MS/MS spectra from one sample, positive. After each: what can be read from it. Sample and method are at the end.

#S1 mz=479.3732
strong (>30%): 425.342 [C29H45O2+] 443.352 [C29H47O3+]
medium (5-30%): 57.071 [C4H9+] 69.071 [C5H9+] 71.086 [C5H11+] 81.071 [C6H9+] 83.086 [C6H11+] 85.102 [C6H13+] 93.071 [C7H9+] 95.086 [C7H11+] 105.070 [C8H9+] 107.086 [C8H11+] 109.102 [C8H13+] 119.086 [C9H11+] 131.085 [C10H11+] 301.289 [C22H37+] 401.341 [C27H45O2+] 461.362 [C29H49O4+]
Result: C29H51O5+; most likely C29H50O5 as [M+H]+. No structure assigned. Energy setting: 27.5.

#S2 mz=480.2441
strong (>30%): 93.070 [C7H9+] 121.101 [C9H13+] 149.096 [C10H13O+] 167.107 [C10H15O2+] 283.154 [C15H23O5+] 311.149
medium (5-30%): 69.034 [C4H5O+] 79.055 [C6H7+] 81.034 [C5H5O+] 85.029 [C4H5O2+] 91.055 [C7H7+] 97.029 [C5H5O2+] 105.070 [C8H9+] 107.086 [C8H11+] 119.086 [C9H11+] 163.112 [C11H15O+] 227.128 [C12H19O4+] 293.138
Result: C21H38NO11+; most likely C21H34O11 as [M+NH4]+. No structure assigned. Energy setting: 27.5.

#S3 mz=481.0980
strong (>30%): 319.045 [C15H11O8+]
medium (5-30%): 85.029 [C4H5O2+] 153.018 [C7H5O4+] 245.045 [C13H9O5+]
weak (<5%): 69.034 [C4H5O+] 97.029 [C5H5O2+] 111.008 [C5H3O3+] 127.039 [C6H7O3+] 165.019 [C8H5O4+] 217.050 [C12H9O4+] 273.039 [C14H9O6+]
Result: [M+H]+, C21H20O13, O=c1c(OC2OC(CO)C(O)C(O)C2O)c(-c2cc(O)c(O)c(O)c2)oc2cc(O)cc(O)c12, Myricetin-3-O-galactoside [level 2] Isomers are not excluded. (Phenylpropanoids and polyketides > Flavonoids). Energy setting: 27.5.

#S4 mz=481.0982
strong (>30%): 139.039 [C7H7O3+] 287.055 [C15H11O6+]
medium (5-30%): 123.044 [C7H7O2+] 127.039 [C6H7O3+] 151.039 [C8H7O3+] 163.039 [C9H7O3+] 177.019 [C9H5O4+] 179.034 [C9H7O4+] 203.034 [C11H7O4+] 288.062 [C15H12O6+•] 319.044 [C15H11O8+] 337.056 [C15H13O9+] 445.078 [C21H17O11+]
weak (<5%): 69.994 162.031 195.029 [C9H7O5+] 295.045 [C13H11O8+] 325.054
Result: The ion is C21H21O13+. Class: Flavonoids. Energy setting: 27.5.

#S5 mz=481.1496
strong (>30%): 153.018 [C7H5O4+]
medium (5-30%): 105.070 [C8H9+] 161.060 [C10H9O2+] 171.029 [C7H7O5+] 179.034 [C9H7O4+] 193.086 [C11H13O3+] 194.094 [C11H14O3+•] 481.150 [C26H25O9+ precursor]
weak (<5%): 67.019 [C4H3O+] 79.055 91.055 133.065 [C9H9O+] 147.044 163.039 175.075 179.070 313.071 355.117
Result: C26H25O9+; most likely C26H24O9 as [M+H]+. No structure assigned. Energy setting: 27.5.
Structure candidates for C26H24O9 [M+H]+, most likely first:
- 0.18 COc1cc(C2Oc3cc(C4CC(=O)c5c(O)cc(O)cc5O4)ccc3OC2C)cc(OC)c1O (in silico)
- 0.82 none of these

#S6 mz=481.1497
strong (>30%): 153.018 [C7H5O4+] 194.094 [C11H14O3+•] 481.150 [C26H25O9+ precursor]
medium (5-30%): 67.019 [C4H3O+] 105.070 [C8H9+] 133.065 [C9H9O+] 171.029 [C7H7O5+] 175.075 [C11H11O2+] 179.034 [C9H7O4+] 193.086 [C11H13O3+] 203.034 [C11H7O4+] 287.055 [C15H11O6+] 327.086 [C18H15O6+]
weak (<5%): 68.998 [C3HO2+] 147.044 [C9H7O2+] 161.060 [C10H9O2+] 179.070 [C10H11O3+] 201.055 [C12H9O3+]
Result: C26H25O9+; most likely C26H24O9 as [M+H]+. No structure assigned. Energy setting: 27.5.
Structure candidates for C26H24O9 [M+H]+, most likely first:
- 0.18 COc1cc(C2Oc3cc(C4CC(=O)c5c(O)cc(O)cc5O4)ccc3OC2C)cc(OC)c1O (in silico)
- 0.82 none of these

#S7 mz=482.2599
strong (>30%): 81.034 [C5H5O+] 285.170 [C15H25O5+]
medium (5-30%): 67.055 [C5H7+] 79.055 [C6H7+] 81.071 [C6H9+] 83.050 [C5H7O+] 83.086 [C6H11+] 85.029 [C4H5O2+] 91.055 [C7H7+] 93.071 [C7H9+] 95.050 [C6H7O+] 105.070 [C8H9+] 119.086 [C9H11+] 147.117 [C11H15+] 153.128 [C10H17O+] 193.123 [C12H17O2+] 211.133 [C12H19O3+] 267.160
Result: C21H40NO11+; most likely C21H36O11 as [M+NH4]+. No structure assigned. Energy setting: 27.5.

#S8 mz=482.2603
strong (>30%): 153.128 [C10H17O+]
medium (5-30%): 71.050 [C4H7O+] 73.029 [C3H5O2+] 81.071 [C6H9+] 85.029 [C4H5O2+] 93.071 [C7H9+] 97.029 [C5H5O2+] 107.086 [C8H11+] 135.117 [C10H15+] 145.050 [C6H9O4+] 285.170 [C15H25O5+]
weak (<5%): 69.034 [C4H5O+] 79.055 81.034 115.039 127.039 [C6H7O3+] 133.050 [C5H9O4+] 171.138 [C10H19O2+]
Result: C21H40NO11+; most likely C21H36O11 as [M+NH4]+. No structure assigned. Energy setting: 27.5.

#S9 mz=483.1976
strong (>30%): 267.113 285.123 [C16H17N2O3+] 303.134 [C16H19N2O4+]
medium (5-30%): 85.029 [C4H5O2+] 196.100 206.084 [C14H10N2+•] 211.123 [C14H15N2+] 221.107 [C15H13N2+] 224.094 238.110 239.118 [C15H15N2O+] 272.116 321.101 [C19H15NO4+•] 321.144 [C16H21N2O5+] 339.111 [C19H17NO5+•]
weak (<5%): 56.966 69.034 [C4H5O+] 363.111
Result: C22H31N2O10+; most likely C22H30N2O10 as [M+H]+. No structure assigned. Energy setting: 27.5.

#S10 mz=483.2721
strong (>30%): 311.258 [C19H35O3+]
medium (5-30%): 55.055 [C4H7+] 57.034 [C3H5O+] 57.071 [C4H9+] 69.071 [C5H9+] 71.086 [C5H11+] 83.086 [C6H11+] 97.102 [C7H13+] 98.985 [H4O4P+]
weak (<5%): 67.055 79.055 81.071 93.070 95.086 97.065 111.117 155.010 447.252
Result: C22H44O9P+; most likely C22H43O9P as [M+H]+. No structure assigned. Class: Glycerophospholipids. Energy setting: 27.5.

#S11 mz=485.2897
strong (>30%): 91.055 [C7H7+] 133.101 [C10H13+]
medium (5-30%): 105.070 [C8H9+]
weak (<5%): 104.062 147.081 [C10H11O+] 149.096 [C10H13O+]
Result: C29H40O6, [M+H]+: CCCc1ccc(C2OC(C(O)CO)C3OC(c4ccc(CCC)cc4)OC(CCC)C3O2)cc1 or an isomer (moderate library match). (Benzene and substituted derivatives). Energy setting: 27.5.

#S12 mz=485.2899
strong (>30%): 81.071 [C6H9+] 93.070 [C7H9+] 95.086 [C7H11+] 105.070 [C8H9+] 107.086 [C8H11+] 119.086 [C9H11+] 133.101 [C10H13+] 145.101 [C11H13+] 159.117 [C12H15+] 163.112 [C11H15O+] 173.133 [C13H17+] 183.117 [C14H15+] 377.284 [C27H37O+] 395.257 395.296 [C27H39O2+] 423.290 [C28H39O3+] 439.284 [C28H39O4+] 441.300 [C28H41O4+]
Result: The ion is C29H41O6+. Energy setting: 27.5.

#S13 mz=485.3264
strong (>30%): 81.071 [C6H9+] 93.071 [C7H9+] 95.086 [C7H11+] 105.070 [C8H9+] 107.086 [C8H11+] 109.102 [C8H13+] 119.086 [C9H11+] 121.101 [C9H13+] 123.117 [C9H15+] 129.055 [C6H9O3+] 133.101 [C10H13+] 135.117 [C10H15+] 145.101 [C11H13+] 159.117 [C12H15+] 229.195 [C17H25+] 439.322 [C29H43O3+] 441.337 [C29H45O3+] 485.327 [C30H45O5+ precursor]
Result: The ion is C30H45O5+. Energy setting: 27.5.

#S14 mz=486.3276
strong (>30%): 89.060 [C4H9O2+] 307.248 [C16H35O5+]
medium (5-30%): 57.071 [C4H9+] 69.071 [C5H9+] 71.086 [C5H11+] 81.071 [C6H9+] 85.029 [C4H5O2+] 133.086 [C6H13O3+] 177.112 [C8H17O4+] 195.123 [C8H19O5+] 201.185 [C12H25O2+]
weak (<5%): 56.965 67.055 69.034 [C4H5O+] 79.055 [C6H7+] 97.029 [C5H5O2+] 281.106 367.179
Result: C22H48NO10+; most likely C22H44O10 as [M+NH4]+. No structure assigned. Energy setting: 27.5.
Structure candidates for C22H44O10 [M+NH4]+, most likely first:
- 0.19 CCCCCCCCOCCOCCOCCOCCOC1OC(CO)C(O)C(O)C1O (in silico)
- 0.81 none of these

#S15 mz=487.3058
strong (>30%): 67.055 [C5H7+] 79.055 [C6H7+] 81.071 [C6H9+] 91.055 [C7H7+] 93.070 [C7H9+] 95.086 [C7H11+] 105.070 [C8H9+] 119.086 [C9H11+] 147.117 [C11H15+] 171.117 [C13H15+] 207.138 [C13H19O2+] 487.306 [C29H43O6+ precursor]
medium (5-30%): 55.055 [C4H7+] 81.034 [C5H5O+] 83.050 [C5H7O+] 95.050 [C6H7O+] 107.086 [C8H11+] 129.070 [C10H9+]
Result: The ion is C29H43O6+. Energy setting: 27.5.

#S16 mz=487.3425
strong (>30%): 81.071 [C6H9+] 95.086 [C7H11+] 107.086 [C8H11+] 109.102 [C8H13+] 133.101 [C10H13+] 277.180 [C17H25O3+] 441.337 [C29H45O3+]
medium (5-30%): 67.055 [C5H7+] 69.071 [C5H9+] 93.070 [C7H9+] 105.070 [C8H9+] 119.086 [C9H11+] 121.101 [C9H13+] 123.117 135.117 [C10H15+] 187.148 [C14H19+] 289.180 423.326 [C29H43O2+]
Result: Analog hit: Asiatic Acid | CC1CCC2(C(=O)O)CCC3(C)C(=CCC4C5(C)CC(O)C(O)C(C)(CO)C5CCC43C)C2C1C | [M+H-H2O]+ | delta +15.9949 | +O. Ion formula C30H47O5+. The scaffold is a hypothesis. Energy setting: 27.5.

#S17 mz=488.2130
strong (>30%): 85.029 [C4H5O2+] 97.029 [C5H5O2+] 99.045 [C5H7O2+] 103.039 [C4H7O3+] 127.039 [C6H7O3+] 145.050 [C6H9O4+]
medium (5-30%): 53.039 [C4H5+] 69.034 [C4H5O+] 71.050 [C4H7O+] 73.029 [C3H5O2+] 81.034 [C5H5O+] 109.029 [C6H5O2+] 163.060 [C6H11O5+] 271.082 [C12H15O7+] 289.092 [C12H17O8+]
weak (<5%): 61.029 [C2H5O2+] 187.060 307.103
Result: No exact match. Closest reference: 2-(hydroxymethyl)-6-[[3,4,5-trihydroxy-6-(4-prop-2-enylphenoxy)oxan-2-yl]methoxy]oxane-3,4,5-triol, C=CCc1ccc(OC2OC(COC3OC(CO)C(O)C(O)C3O)C(O)C(O)C2O)cc1 ([M+NH4]+ 476.2126), shifted by +12.0000 (+C). So [M+NH4]+ of C22H30O11. The link is tentative. Energy setting: 27.5.

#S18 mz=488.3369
strong (>30%): 488.337 [C29H46NO5+ precursor]
medium (5-30%): 69.071 [C5H9+] 81.071 [C6H9+] 95.086 [C7H11+] 107.086 [C8H11+] 109.102 [C8H13+] 121.102 [C9H13+] 123.117 [C9H15+] 133.101 [C10H13+] 159.117 [C12H15+] 173.133 [C13H17+] 197.133 [C15H17+] 337.289 [C25H37+] 381.278 [C26H37O2+] 425.306 [C28H41O3+] 427.321 [C28H43O3+] 453.300 [C29H41O4+] 471.311 [C29H43O5+]
Result: C29H46NO5+; most likely C29H42O5 as [M+NH4]+. No structure assigned. Energy setting: 27.5.

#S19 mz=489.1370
strong (>30%): 427.137 [C21H24NaO8+] 489.136 [C22H26NaO11+ precursor]
medium (5-30%): 147.044 [C9H7O2+] 331.079 [C15H16NaO7+] 347.074 [C15H16NaO8+] 443.131 [C21H24NaO9+] 471.127 [C22H24NaO10+]
weak (<5%): 81.034 81.070 85.029 95.086 119.049 119.086 127.039 137.060 [C8H9O2+] 137.096 165.091 349.090
Result: C22H26NaO11+; most likely C22H26O11 as [M+Na]+. No structure assigned. Energy setting: 27.5.

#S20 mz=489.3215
strong (>30%): 165.091 [C10H13O2+]
medium (5-30%): 109.102 [C8H13+] 137.096 [C9H13O+] 147.044 [C9H7O2+]
weak (<5%): 67.055 [C5H7+] 81.071 [C6H9+] 91.055 93.071 95.086 [C7H11+] 107.086 119.086 [C9H11+] 121.101 123.117 163.112 181.122 [C11H17O2+]
Result: The ion is C29H45O6+. Class: Prenol lipids. Energy setting: 27.5.

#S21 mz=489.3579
strong (>30%): 67.055 [C5H7+] 81.071 [C6H9+] 93.070 [C7H9+] 95.086 [C7H11+] 109.102 [C8H13+] 489.358 [C30H49O5+ precursor]
medium (5-30%): 69.071 [C5H9+] 79.055 [C6H7+] 91.055 [C7H7+] 105.070 [C8H9+] 107.086 [C8H11+] 119.086 [C9H11+] 121.102 [C9H13+] 123.117 [C9H15+] 145.101 [C11H13+] 159.117 [C12H15+] 453.337 [C30H45O3+] 471.348 [C30H47O4+]
Result: The ion is C30H49O5+. Energy setting: 27.5.

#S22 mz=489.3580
strong (>30%): 67.055 [C5H7+] 489.358 [C30H49O5+ precursor]
medium (5-30%): 55.055 [C4H7+] 69.071 [C5H9+] 79.055 [C6H7+] 81.071 [C6H9+] 91.055 [C7H7+] 93.071 [C7H9+] 95.086 [C7H11+] 105.070 [C8H9+] 107.086 [C8H11+] 109.102 [C8H13+] 119.086 [C9H11+] 121.102 [C9H13+] 131.086 [C10H11+] 133.101 [C10H13+] 145.101 [C11H13+] 471.348 [C30H47O4+]
Result: The ion is C30H49O5+. Energy setting: 27.5.

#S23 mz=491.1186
strong (>30%): 286.047 [C15H10O6+•] 301.071 [C16H13O6+]
medium (5-30%): 258.053 [C14H10O5+•]
Result: C23H23O12+; most likely C23H22O12 as [M+H]+. No structure assigned. Class: Flavonoids. Energy setting: 27.5.

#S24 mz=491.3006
strong (>30%): 55.055 [C4H7+] 67.055 [C5H7+] 79.055 [C6H7+] 81.034 [C5H5O+] 81.071 [C6H9+] 83.086 [C6H11+] 91.055 [C7H7+] 93.070 [C7H9+] 95.050 [C6H7O+] 95.086 [C7H11+] 105.070 [C8H9+] 119.086 [C9H11+] 147.117 [C11H15+] 193.123 [C12H17O2+] 267.159 [C15H23O4+] 281.175 [C16H25O4+] 473.290 [C28H41O6+] 491.301 [C28H43O7+ precursor]
Result: The ion is C28H43O7+. Energy setting: 27.5.

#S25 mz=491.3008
strong (>30%): 55.055 [C4H7+] 67.055 [C5H7+] 79.055 [C6H7+] 81.034 [C5H5O+] 81.071 [C6H9+] 91.055 [C7H7+] 93.071 [C7H9+] 95.050 [C6H7O+] 95.086 [C7H11+] 105.070 [C8H9+] 119.086 [C9H11+] 147.117 [C11H15+] 165.091 [C10H13O2+] 193.123 [C12H17O2+] 267.159 [C15H23O4+] 281.175 [C16H25O4+] 473.288 491.301 [C28H43O7+ precursor]
Result: The ion is C28H43O7+. Energy setting: 27.5.

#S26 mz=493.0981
strong (>30%): 302.042 [C15H10O7+•] 317.066 [C16H13O7+]
medium (5-30%): 274.047 [C14H10O6+•]
weak (<5%): 493.098 [C22H21O13+ precursor]
Result: C22H21O13+; most likely C22H20O13 as [M+H]+. No structure assigned. Class: Flavonoids. Energy setting: 27.5.

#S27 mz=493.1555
strong (>30%): 85.029 [C4H5O2+] 169.050 [C8H9O4+] 181.050 [C9H9O4+] 193.050 [C10H9O4+] 211.060 [C10H11O5+] 235.060 [C12H11O5+] 247.060 [C13H11O5+] 259.060 [C14H11O5+] 277.071 313.092 [C14H17O8+]
medium (5-30%): 147.044 [C9H7O2+] 151.039 [C8H7O3+] 163.039 [C9H7O3+] 205.048 207.066 [C11H11O4+] 229.050 [C13H9O4+] 265.072 [C13H13O6+] 295.082 [C14H15O7+]
Result: The ion is C20H29O14+. Class: Organooxygen compounds. Energy setting: 27.5.

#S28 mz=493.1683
strong (>30%): 205.047 [C9H10NaO4+] 493.168 [C22H30NaO11+ precursor]
weak (<5%): 85.029 219.064 266.076
Result: C22H30NaO11+; most likely C22H30O11 as [M+Na]+. No structure assigned. Energy setting: 27.5.
Structure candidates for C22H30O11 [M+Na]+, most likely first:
- 0.18 COc1cc(C(O)C(CO)Oc2c(OC)cc(C(O)C(O)CO)cc2OC)cc(OC)c1O (in silico)
- 0.82 none of these

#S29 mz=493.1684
strong (>30%): 493.167 [C22H30NaO11+ precursor]
medium (5-30%): 431.169 [C21H28NaO8+]
weak (<5%): 67.055 [C5H7+] 81.070 [C6H9+] 91.055 [C7H7+] 93.071 [C7H9+] 95.086 [C7H11+] 105.070 [C8H9+] 119.049 [C8H7O+] 137.060 [C8H9O2+] 147.044 [C9H7O2+] 151.076 [C9H11O2+] 165.090 [C10H13O2+] 177.055 [C10H9O3+] 185.042 [C6H10NaO5+] 329.085 [C12H18NaO9+] 349.125 [C16H22NaO7+] 433.148 [C20H26NaO9+]
Result: C22H30NaO11+; most likely C22H30O11 as [M+Na]+. No structure assigned. Energy setting: 27.5.
Structure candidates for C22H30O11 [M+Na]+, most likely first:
- 0.16 C=CCc1ccc(OC2OC(COC(=O)CC(C)(O)CC(=O)O)C(O)C(O)C2O)c(OC)c1 (in silico)
- 0.84 none of these

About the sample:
Source given for the study: Salix chienii
MS platform: Q Exactive
Data set: Reference metabolome of Salix chienii, several tissues, redundant spectra removed
